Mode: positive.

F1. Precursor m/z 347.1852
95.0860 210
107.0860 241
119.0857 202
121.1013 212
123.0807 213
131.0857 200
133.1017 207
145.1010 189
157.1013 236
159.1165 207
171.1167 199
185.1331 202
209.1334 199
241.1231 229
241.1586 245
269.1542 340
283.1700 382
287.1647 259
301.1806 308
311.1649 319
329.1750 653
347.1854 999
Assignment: The ion is C20H27O5+. Retention 512 s.
Peak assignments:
347.1854 = precursor
329.1750 = C20H25O4+
311.1649 = C20H23O3+
301.1806 = C19H25O3+
287.1647 = C18H23O3+
283.1700 = C19H23O2+
269.1542 = C18H21O2+
241.1586 = C17H21O+
241.1231 = C16H17O2+
209.1334 = C16H17+
185.1331 = C14H17+
171.1167 = C13H15+
159.1165 = C12H15+
157.1013 = C12H13+
145.1010 = C11H13+
133.1017 = C10H13+
131.0857 = C10H11+
123.0807 = C8H11O+
121.1013 = C9H13+
119.0857 = C9H11+
107.0860 = C8H11+
95.0860 = C7H11+

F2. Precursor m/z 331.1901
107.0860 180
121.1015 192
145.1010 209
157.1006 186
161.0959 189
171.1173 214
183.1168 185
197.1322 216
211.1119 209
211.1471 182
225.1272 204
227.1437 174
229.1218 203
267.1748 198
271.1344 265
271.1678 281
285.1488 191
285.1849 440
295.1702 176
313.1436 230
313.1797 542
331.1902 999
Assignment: The ion is C20H27O4+. Retention 517 s.
Peak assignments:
331.1902 = precursor
313.1797 = C20H25O3+
295.1702 = C20H23O2+
285.1849 = C19H25O2+
285.1488 = C18H21O3+
271.1344 = C17H19O3+
267.1748 = C19H23O+
227.1437 = C16H19O+
225.1272 = C16H17O+
211.1119 = C15H15O+
197.1322 = C15H17+
183.1168 = C14H15+
171.1173 = C13H15+
161.0959 = C11H13O+
157.1006 = C12H13+
145.1010 = C11H13+
121.1015 = C9H13+
107.0860 = C8H11+

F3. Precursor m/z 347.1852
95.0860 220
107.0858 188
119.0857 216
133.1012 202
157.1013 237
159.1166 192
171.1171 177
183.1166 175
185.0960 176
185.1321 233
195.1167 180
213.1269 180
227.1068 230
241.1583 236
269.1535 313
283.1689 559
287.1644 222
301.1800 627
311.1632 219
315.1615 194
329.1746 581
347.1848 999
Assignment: The ion is C20H27O5+. Retention 530 s.
Peak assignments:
347.1848 = precursor
329.1746 = C20H25O4+
301.1800 = C19H25O3+
287.1644 = C18H23O3+
269.1535 = C18H21O2+
241.1583 = C17H21O+
227.1068 = C15H15O2+
195.1167 = C15H15+
185.1321 = C14H17+
185.0960 = C13H13O+
183.1166 = C14H15+
171.1171 = C13H15+
159.1166 = C12H15+
157.1013 = C12H13+
133.1012 = C10H13+
119.0857 = C9H11+
107.0858 = C8H11+
95.0860 = C7H11+

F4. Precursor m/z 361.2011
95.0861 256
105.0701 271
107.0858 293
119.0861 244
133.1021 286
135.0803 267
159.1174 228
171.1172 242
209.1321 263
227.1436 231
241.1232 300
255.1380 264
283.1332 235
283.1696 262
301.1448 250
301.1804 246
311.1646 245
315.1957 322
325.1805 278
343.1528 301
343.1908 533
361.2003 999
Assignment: The ion is C21H29O5+. Retention 523 s.
Peak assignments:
361.2003 = precursor
343.1908 = C21H27O4+
325.1805 = C21H25O3+
315.1957 = C20H27O3+
311.1646 = C20H23O3+
301.1804 = C19H25O3+
301.1448 = C18H21O4+
283.1696 = C19H23O2+
283.1332 = C18H19O3+
255.1380 = C17H19O2+
241.1232 = C16H17O2+
227.1436 = C16H19O+
209.1321 = C16H17+
171.1172 = C13H15+
159.1174 = C12H15+
135.0803 = C9H11O+
133.1021 = C10H13+
119.0861 = C9H11+
107.0858 = C8H11+
105.0701 = C8H9+
95.0861 = C7H11+

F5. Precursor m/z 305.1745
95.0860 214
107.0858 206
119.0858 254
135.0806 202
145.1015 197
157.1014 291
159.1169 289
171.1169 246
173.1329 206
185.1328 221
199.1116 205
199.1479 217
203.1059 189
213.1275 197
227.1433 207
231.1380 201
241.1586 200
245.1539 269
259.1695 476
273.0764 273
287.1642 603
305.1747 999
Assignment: The ion is C18H25O4+. Retention 535 s.
Peak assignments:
305.1747 = precursor
287.1642 = C18H23O3+
259.1695 = C17H23O2+
245.1539 = C16H21O2+
241.1586 = C17H21O+
231.1380 = C15H19O2+
227.1433 = C16H19O+
213.1275 = C15H17O+
199.1479 = C15H19+
199.1116 = C14H15O+
185.1328 = C14H17+
173.1329 = C13H17+
171.1169 = C13H15+
159.1169 = C12H15+
157.1014 = C12H13+
145.1015 = C11H13+
135.0806 = C9H11O+
119.0858 = C9H11+
107.0858 = C8H11+
95.0860 = C7H11+

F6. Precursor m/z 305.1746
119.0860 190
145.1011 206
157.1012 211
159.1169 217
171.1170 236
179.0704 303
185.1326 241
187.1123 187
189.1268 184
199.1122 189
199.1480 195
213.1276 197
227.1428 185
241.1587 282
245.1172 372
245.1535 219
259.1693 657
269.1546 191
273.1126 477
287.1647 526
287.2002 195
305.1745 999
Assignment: The ion is C18H25O4+. Retention 541 s.
Peak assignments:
305.1745 = precursor
287.1647 = C18H23O3+
269.1546 = C18H21O2+
259.1693 = C17H23O2+
245.1535 = C16H21O2+
245.1172 = C15H17O3+
241.1587 = C17H21O+
227.1428 = C16H19O+
213.1276 = C15H17O+
199.1480 = C15H19+
199.1122 = C14H15O+
187.1123 = C13H15O+
185.1326 = C14H17+
179.0704 = C10H11O3+
171.1170 = C13H15+
159.1169 = C12H15+
157.1012 = C12H13+
145.1011 = C11H13+
119.0860 = C9H11+

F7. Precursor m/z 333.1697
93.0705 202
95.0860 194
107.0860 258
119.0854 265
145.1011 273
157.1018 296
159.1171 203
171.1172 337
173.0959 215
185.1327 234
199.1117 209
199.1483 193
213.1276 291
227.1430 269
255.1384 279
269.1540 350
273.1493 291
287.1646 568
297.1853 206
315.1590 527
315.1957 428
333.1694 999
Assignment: The ion is C19H25O5+. Retention 508 s.
Peak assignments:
333.1694 = precursor
315.1590 = C19H23O4+
287.1646 = C18H23O3+
273.1493 = C17H21O3+
269.1540 = C18H21O2+
255.1384 = C17H19O2+
227.1430 = C16H19O+
213.1276 = C15H17O+
199.1483 = C15H19+
199.1117 = C14H15O+
185.1327 = C14H17+
173.0959 = C12H13O+
171.1172 = C13H15+
159.1171 = C12H15+
157.1018 = C12H13+
145.1011 = C11H13+
119.0854 = C9H11+
107.0860 = C8H11+
95.0860 = C7H11+
93.0705 = C7H9+

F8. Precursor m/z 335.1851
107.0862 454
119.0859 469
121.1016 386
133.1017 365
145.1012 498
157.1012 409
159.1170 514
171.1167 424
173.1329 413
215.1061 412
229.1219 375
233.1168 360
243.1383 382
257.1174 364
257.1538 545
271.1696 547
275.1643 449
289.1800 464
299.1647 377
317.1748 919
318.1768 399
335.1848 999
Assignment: The ion is C19H27O5+. Retention 517 s.
Peak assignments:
335.1848 = precursor
317.1748 = C19H25O4+
299.1647 = C19H23O3+
289.1800 = C18H25O3+
275.1643 = C17H23O3+
271.1696 = C18H23O2+
257.1538 = C17H21O2+
257.1174 = C16H17O3+
243.1383 = C16H19O2+
233.1168 = C14H17O3+
229.1219 = C15H17O2+
173.1329 = C13H17+
171.1167 = C13H15+
159.1170 = C12H15+
157.1012 = C12H13+
145.1012 = C11H13+
133.1017 = C10H13+
121.1016 = C9H13+
119.0859 = C9H11+
107.0862 = C8H11+

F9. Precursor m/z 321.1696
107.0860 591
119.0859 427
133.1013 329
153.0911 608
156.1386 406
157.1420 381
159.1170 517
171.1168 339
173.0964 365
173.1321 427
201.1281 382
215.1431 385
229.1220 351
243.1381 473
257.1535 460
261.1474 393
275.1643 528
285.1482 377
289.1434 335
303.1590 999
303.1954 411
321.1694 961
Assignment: The ion is C18H25O5+. Retention 513 s.
Peak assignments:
321.1694 = precursor
303.1590 = C18H23O4+
289.1434 = C17H21O4+
275.1643 = C17H23O3+
257.1535 = C17H21O2+
243.1381 = C16H19O2+
229.1220 = C15H17O2+
215.1431 = C15H19O+
201.1281 = C14H17O+
173.1321 = C13H17+
173.0964 = C12H13O+
171.1168 = C13H15+
159.1170 = C12H15+
153.0911 = C9H13O2+
133.1013 = C10H13+
119.0859 = C9H11+
107.0860 = C8H11+

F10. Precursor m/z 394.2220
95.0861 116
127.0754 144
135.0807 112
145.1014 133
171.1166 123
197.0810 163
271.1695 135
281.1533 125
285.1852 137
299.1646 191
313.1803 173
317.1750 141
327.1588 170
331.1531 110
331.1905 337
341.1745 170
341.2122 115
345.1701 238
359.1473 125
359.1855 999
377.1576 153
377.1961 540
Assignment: C21H32NO6+; most likely C21H28O6 as [M+NH4]+. No structure assigned. Retention 518 s.
Peak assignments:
377.1961 = C21H29O6+
359.1855 = C21H27O5+
345.1701 = C20H25O5+
331.1905 = C20H27O4+
317.1750 = C19H25O4+
313.1803 = C20H25O3+
299.1646 = C19H23O3+
285.1852 = C19H25O2+
281.1533 = C19H21O2+
271.1695 = C18H23O2+
197.0810 = C10H13O4+
171.1166 = C13H15+
145.1014 = C11H13+
135.0807 = C9H11O+
127.0754 = C7H11O2+
95.0861 = C7H11+

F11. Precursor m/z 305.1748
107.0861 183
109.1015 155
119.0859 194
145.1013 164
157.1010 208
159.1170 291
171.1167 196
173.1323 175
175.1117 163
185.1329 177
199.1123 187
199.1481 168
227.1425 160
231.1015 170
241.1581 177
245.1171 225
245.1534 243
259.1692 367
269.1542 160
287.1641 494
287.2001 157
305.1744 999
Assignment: The ion is C18H25O4+. Retention 521 s.
Peak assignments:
305.1744 = precursor
287.1641 = C18H23O3+
269.1542 = C18H21O2+
259.1692 = C17H23O2+
245.1534 = C16H21O2+
245.1171 = C15H17O3+
231.1015 = C14H15O3+
199.1481 = C15H19+
199.1123 = C14H15O+
185.1329 = C14H17+
175.1117 = C12H15O+
173.1323 = C13H17+
171.1167 = C13H15+
159.1170 = C12H15+
157.1010 = C12H13+
145.1013 = C11H13+
119.0859 = C9H11+
109.1015 = C8H13+
107.0861 = C8H11+

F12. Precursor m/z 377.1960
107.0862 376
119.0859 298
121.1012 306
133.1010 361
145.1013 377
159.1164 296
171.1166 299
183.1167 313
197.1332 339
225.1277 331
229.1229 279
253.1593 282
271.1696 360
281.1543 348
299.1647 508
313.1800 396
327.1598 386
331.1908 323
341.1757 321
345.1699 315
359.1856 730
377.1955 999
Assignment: C21H29O6+; most likely C21H28O6 as [M+H]+. No structure assigned. Class: Prenol lipids. Retention 522 s.
Peak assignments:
377.1955 = precursor
359.1856 = C21H27O5+
345.1699 = C20H25O5+
341.1757 = C21H25O4+
331.1908 = C20H27O4+
327.1598 = C20H23O4+
313.1800 = C20H25O3+
299.1647 = C19H23O3+
281.1543 = C19H21O2+
271.1696 = C18H23O2+
253.1593 = C18H21O+
229.1229 = C15H17O2+
225.1277 = C16H17O+
197.1332 = C15H17+
183.1167 = C14H15+
171.1166 = C13H15+
159.1164 = C12H15+
145.1013 = C11H13+
133.1010 = C10H13+
121.1012 = C9H13+
119.0859 = C9H11+
107.0862 = C8H11+

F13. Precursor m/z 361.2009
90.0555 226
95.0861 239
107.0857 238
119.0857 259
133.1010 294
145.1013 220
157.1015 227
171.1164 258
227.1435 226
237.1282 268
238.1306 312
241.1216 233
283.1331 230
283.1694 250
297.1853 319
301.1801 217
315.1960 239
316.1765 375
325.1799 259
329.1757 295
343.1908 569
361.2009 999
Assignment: The ion is C21H29O5+. Retention 538 s.
Peak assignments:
361.2009 = precursor
343.1908 = C21H27O4+
329.1757 = C20H25O4+
325.1799 = C21H25O3+
315.1960 = C20H27O3+
301.1801 = C19H25O3+
297.1853 = C20H25O2+
283.1694 = C19H23O2+
283.1331 = C18H19O3+
227.1435 = C16H19O+
171.1164 = C13H15+
157.1015 = C12H13+
145.1013 = C11H13+
133.1010 = C10H13+
119.0857 = C9H11+
107.0857 = C8H11+
95.0861 = C7H11+

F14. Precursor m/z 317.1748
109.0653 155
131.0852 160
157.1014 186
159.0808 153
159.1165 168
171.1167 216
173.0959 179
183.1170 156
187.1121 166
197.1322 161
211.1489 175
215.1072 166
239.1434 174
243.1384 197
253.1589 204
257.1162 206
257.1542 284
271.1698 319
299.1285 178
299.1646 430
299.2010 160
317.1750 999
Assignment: The ion is C19H25O4+. Retention 519 s.
Peak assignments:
317.1750 = precursor
299.1646 = C19H23O3+
271.1698 = C18H23O2+
257.1542 = C17H21O2+
253.1589 = C18H21O+
243.1384 = C16H19O2+
239.1434 = C17H19O+
215.1072 = C14H15O2+
211.1489 = C16H19+
197.1322 = C15H17+
187.1121 = C13H15O+
183.1170 = C14H15+
173.0959 = C12H13O+
171.1167 = C13H15+
159.1165 = C12H15+
159.0808 = C11H11O+
157.1014 = C12H13+
131.0852 = C10H11+
109.0653 = C7H9O+

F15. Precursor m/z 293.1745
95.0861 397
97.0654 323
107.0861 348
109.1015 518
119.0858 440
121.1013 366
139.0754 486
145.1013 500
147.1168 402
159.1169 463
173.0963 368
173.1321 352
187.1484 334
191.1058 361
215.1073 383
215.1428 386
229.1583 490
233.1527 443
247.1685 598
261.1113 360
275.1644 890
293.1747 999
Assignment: The ion is C17H25O4+. Retention 540 s.
Peak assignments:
293.1747 = precursor
275.1644 = C17H23O3+
229.1583 = C16H21O+
215.1428 = C15H19O+
215.1073 = C14H15O2+
187.1484 = C14H19+
173.1321 = C13H17+
173.0963 = C12H13O+
159.1169 = C12H15+
147.1168 = C11H15+
145.1013 = C11H13+
139.0754 = C8H11O2+
121.1013 = C9H13+
119.0858 = C9H11+
109.1015 = C8H13+
107.0861 = C8H11+
97.0654 = C6H9O+
95.0861 = C7H11+

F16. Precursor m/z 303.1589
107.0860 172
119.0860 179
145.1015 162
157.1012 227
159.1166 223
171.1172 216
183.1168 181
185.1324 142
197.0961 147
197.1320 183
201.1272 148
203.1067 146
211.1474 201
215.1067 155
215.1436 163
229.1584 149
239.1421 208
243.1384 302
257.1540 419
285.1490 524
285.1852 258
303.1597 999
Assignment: The ion is C18H23O4+. Retention 512 s.
Peak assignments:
303.1597 = precursor
285.1490 = C18H21O3+
257.1540 = C17H21O2+
243.1384 = C16H19O2+
229.1584 = C16H21O+
215.1436 = C15H19O+
215.1067 = C14H15O2+
203.1067 = C13H15O2+
201.1272 = C14H17O+
197.1320 = C15H17+
197.0961 = C14H13O+
185.1324 = C14H17+
183.1168 = C14H15+
171.1172 = C13H15+
159.1166 = C12H15+
157.1012 = C12H13+
145.1015 = C11H13+
119.0860 = C9H11+
107.0860 = C8H11+

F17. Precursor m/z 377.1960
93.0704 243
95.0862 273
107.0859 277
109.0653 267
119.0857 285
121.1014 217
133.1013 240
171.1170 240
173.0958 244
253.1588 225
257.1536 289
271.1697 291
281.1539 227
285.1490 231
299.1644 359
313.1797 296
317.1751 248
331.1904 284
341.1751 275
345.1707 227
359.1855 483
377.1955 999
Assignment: The ion is C21H29O6+. Retention 508 s.
Peak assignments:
377.1955 = precursor
359.1855 = C21H27O5+
345.1707 = C20H25O5+
341.1751 = C21H25O4+
331.1904 = C20H27O4+
317.1751 = C19H25O4+
313.1797 = C20H25O3+
299.1644 = C19H23O3+
285.1490 = C18H21O3+
281.1539 = C19H21O2+
271.1697 = C18H23O2+
257.1536 = C17H21O2+
253.1588 = C18H21O+
173.0958 = C12H13O+
171.1170 = C13H15+
133.1013 = C10H13+
121.1014 = C9H13+
119.0857 = C9H11+
109.0653 = C7H9O+
107.0859 = C8H11+
95.0862 = C7H11+
93.0704 = C7H9+

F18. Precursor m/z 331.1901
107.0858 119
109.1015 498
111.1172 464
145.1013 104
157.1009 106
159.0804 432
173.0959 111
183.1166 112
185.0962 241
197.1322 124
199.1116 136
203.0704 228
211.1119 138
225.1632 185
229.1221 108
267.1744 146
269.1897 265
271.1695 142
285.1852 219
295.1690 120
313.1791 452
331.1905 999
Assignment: The ion is C20H27O4+. Retention 536 s.
Peak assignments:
331.1905 = precursor
295.1690 = C20H23O2+
285.1852 = C19H25O2+
271.1695 = C18H23O2+
269.1897 = C19H25O+
267.1744 = C19H23O+
229.1221 = C15H17O2+
211.1119 = C15H15O+
203.0704 = C12H11O3+
199.1116 = C14H15O+
197.1322 = C15H17+
185.0962 = C13H13O+
183.1166 = C14H15+
173.0959 = C12H13O+
159.0804 = C11H11O+
157.1009 = C12H13+
145.1013 = C11H13+
111.1172 = C8H15+
109.1015 = C8H13+
107.0858 = C8H11+

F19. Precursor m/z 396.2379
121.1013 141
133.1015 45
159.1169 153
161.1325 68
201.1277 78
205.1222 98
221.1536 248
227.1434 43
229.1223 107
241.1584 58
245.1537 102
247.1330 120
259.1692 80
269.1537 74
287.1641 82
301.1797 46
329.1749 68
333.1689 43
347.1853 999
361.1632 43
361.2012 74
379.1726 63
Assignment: C21H34NO6+; most likely C21H30O6 as [M+NH4]+. No structure assigned. Retention 516 s.
Peak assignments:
361.2012 = C21H29O5+
347.1853 = C20H27O5+
329.1749 = C20H25O4+
301.1797 = C19H25O3+
287.1641 = C18H23O3+
269.1537 = C18H21O2+
259.1692 = C17H23O2+
247.1330 = C15H19O3+
245.1537 = C16H21O2+
221.1536 = C14H21O2+
205.1222 = C13H17O2+
201.1277 = C14H17O+
161.1325 = C12H17+
159.1169 = C12H15+
133.1015 = C10H13+
121.1013 = C9H13+

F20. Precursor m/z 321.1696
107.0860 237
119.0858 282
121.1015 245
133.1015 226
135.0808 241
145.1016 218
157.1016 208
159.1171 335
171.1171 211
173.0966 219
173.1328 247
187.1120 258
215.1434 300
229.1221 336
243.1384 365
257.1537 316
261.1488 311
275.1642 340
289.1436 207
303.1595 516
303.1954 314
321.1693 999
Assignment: C18H25O5+; most likely C18H24O5 as [M+H]+. No structure assigned. Retention 520 s.
Peak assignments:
321.1693 = precursor
303.1595 = C18H23O4+
289.1436 = C17H21O4+
275.1642 = C17H23O3+
261.1488 = C16H21O3+
257.1537 = C17H21O2+
243.1384 = C16H19O2+
229.1221 = C15H17O2+
215.1434 = C15H19O+
187.1120 = C13H15O+
173.1328 = C13H17+
173.0966 = C12H13O+
171.1171 = C13H15+
159.1171 = C12H15+
157.1016 = C12H13+
145.1016 = C11H13+
135.0808 = C9H11O+
133.1015 = C10H13+
121.1015 = C9H13+
119.0858 = C9H11+
107.0860 = C8H11+

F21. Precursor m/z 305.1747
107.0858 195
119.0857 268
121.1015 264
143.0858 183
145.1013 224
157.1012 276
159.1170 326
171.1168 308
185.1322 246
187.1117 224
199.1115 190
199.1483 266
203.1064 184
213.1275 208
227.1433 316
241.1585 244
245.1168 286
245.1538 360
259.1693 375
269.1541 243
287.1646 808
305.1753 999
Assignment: Level 3: related to the [M+H]+ ion of parthenolide, C=C1C(=O)OC2C1CCC(C)=CCCC1(C)OC21, with +C3H4O (+56.0262 Da). Formula C18H24O4, [M+H]+. The scaffold is a hypothesis. Retention 509 s.
Peak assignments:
305.1753 = precursor
287.1646 = C18H23O3+
269.1541 = C18H21O2+
259.1693 = C17H23O2+
245.1538 = C16H21O2+
245.1168 = C15H17O3+
241.1585 = C17H21O+
227.1433 = C16H19O+
213.1275 = C15H17O+
203.1064 = C13H15O2+
199.1115 = C14H15O+
187.1117 = C13H15O+
185.1322 = C14H17+
171.1168 = C13H15+
159.1170 = C12H15+
157.1012 = C12H13+
145.1013 = C11H13+
143.0858 = C11H11+
121.1015 = C9H13+
119.0857 = C9H11+
107.0858 = C8H11+

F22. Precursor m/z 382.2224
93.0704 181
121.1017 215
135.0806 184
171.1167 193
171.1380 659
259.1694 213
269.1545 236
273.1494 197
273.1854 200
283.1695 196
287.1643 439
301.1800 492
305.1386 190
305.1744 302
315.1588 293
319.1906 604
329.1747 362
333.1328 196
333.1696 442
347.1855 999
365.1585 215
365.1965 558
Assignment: C20H32NO6+; most likely C20H28O6 as [M+NH4]+. No structure assigned. Retention 529 s.
Peak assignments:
365.1965 = C20H29O6+
347.1855 = C20H27O5+
333.1696 = C19H25O5+
329.1747 = C20H25O4+
319.1906 = C19H27O4+
305.1386 = C17H21O5+
301.1800 = C19H25O3+
287.1643 = C18H23O3+
283.1695 = C19H23O2+
273.1854 = C18H25O2+
273.1494 = C17H21O3+
269.1545 = C18H21O2+
259.1694 = C17H23O2+
171.1380 = C10H19O2+
171.1167 = C13H15+
135.0806 = C9H11O+
121.1017 = C9H13+
93.0704 = C7H9+

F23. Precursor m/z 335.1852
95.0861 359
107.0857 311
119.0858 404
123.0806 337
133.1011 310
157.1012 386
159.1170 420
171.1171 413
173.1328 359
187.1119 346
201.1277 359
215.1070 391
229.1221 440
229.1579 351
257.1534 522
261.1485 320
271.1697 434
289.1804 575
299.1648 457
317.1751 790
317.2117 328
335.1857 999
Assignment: The ion is C19H27O5+. Retention 536 s.
Peak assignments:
335.1857 = precursor
317.1751 = C19H25O4+
299.1648 = C19H23O3+
289.1804 = C18H25O3+
271.1697 = C18H23O2+
261.1485 = C16H21O3+
257.1534 = C17H21O2+
229.1221 = C15H17O2+
215.1070 = C14H15O2+
201.1277 = C14H17O+
187.1119 = C13H15O+
173.1328 = C13H17+
171.1171 = C13H15+
159.1170 = C12H15+
157.1012 = C12H13+
133.1011 = C10H13+
123.0806 = C8H11O+
119.0858 = C9H11+
107.0857 = C8H11+
95.0861 = C7H11+

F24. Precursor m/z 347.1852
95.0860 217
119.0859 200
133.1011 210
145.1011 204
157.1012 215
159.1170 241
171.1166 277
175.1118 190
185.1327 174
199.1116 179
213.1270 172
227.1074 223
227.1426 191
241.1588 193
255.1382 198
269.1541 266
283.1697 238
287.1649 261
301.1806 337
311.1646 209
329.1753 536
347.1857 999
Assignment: The ion is C20H27O5+. Retention 518 s.
Peak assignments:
347.1857 = precursor
329.1753 = C20H25O4+
311.1646 = C20H23O3+
301.1806 = C19H25O3+
287.1649 = C18H23O3+
283.1697 = C19H23O2+
269.1541 = C18H21O2+
255.1382 = C17H19O2+
241.1588 = C17H21O+
227.1074 = C15H15O2+
213.1270 = C15H17O+
199.1116 = C14H15O+
185.1327 = C14H17+
175.1118 = C12H15O+
171.1166 = C13H15+
159.1170 = C12H15+
157.1012 = C12H13+
145.1011 = C11H13+
133.1011 = C10H13+
119.0859 = C9H11+
95.0860 = C7H11+

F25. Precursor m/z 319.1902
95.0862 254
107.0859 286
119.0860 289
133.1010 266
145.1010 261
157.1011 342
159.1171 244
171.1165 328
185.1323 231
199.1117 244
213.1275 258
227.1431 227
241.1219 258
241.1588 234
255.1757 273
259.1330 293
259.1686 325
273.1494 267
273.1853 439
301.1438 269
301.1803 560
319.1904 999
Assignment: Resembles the [M+H]+ spectrum of parthenolide (C=C1C(=O)OC2C1CCC(C)=CCCC1(C)OC21, m/z 249.1485); the precursor differs by +C4H6O. That gives C19H26O4 ([M+H]+). The formula is firmer than the structure. Retention 538 s.
Peak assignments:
319.1904 = precursor
301.1803 = C19H25O3+
273.1853 = C18H25O2+
273.1494 = C17H21O3+
259.1330 = C16H19O3+
255.1757 = C18H23O+
241.1588 = C17H21O+
241.1219 = C16H17O2+
227.1431 = C16H19O+
213.1275 = C15H17O+
199.1117 = C14H15O+
185.1323 = C14H17+
171.1165 = C13H15+
159.1171 = C12H15+
157.1011 = C12H13+
145.1010 = C11H13+
133.1010 = C10H13+
119.0860 = C9H11+
107.0859 = C8H11+
95.0862 = C7H11+

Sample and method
Source given for the study: environmental samples
Mass spectrometer: Q Exactive
Preparation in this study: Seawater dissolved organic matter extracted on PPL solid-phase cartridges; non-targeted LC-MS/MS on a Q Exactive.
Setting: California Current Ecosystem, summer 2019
Extract: PPL solid-phase extraction
Material: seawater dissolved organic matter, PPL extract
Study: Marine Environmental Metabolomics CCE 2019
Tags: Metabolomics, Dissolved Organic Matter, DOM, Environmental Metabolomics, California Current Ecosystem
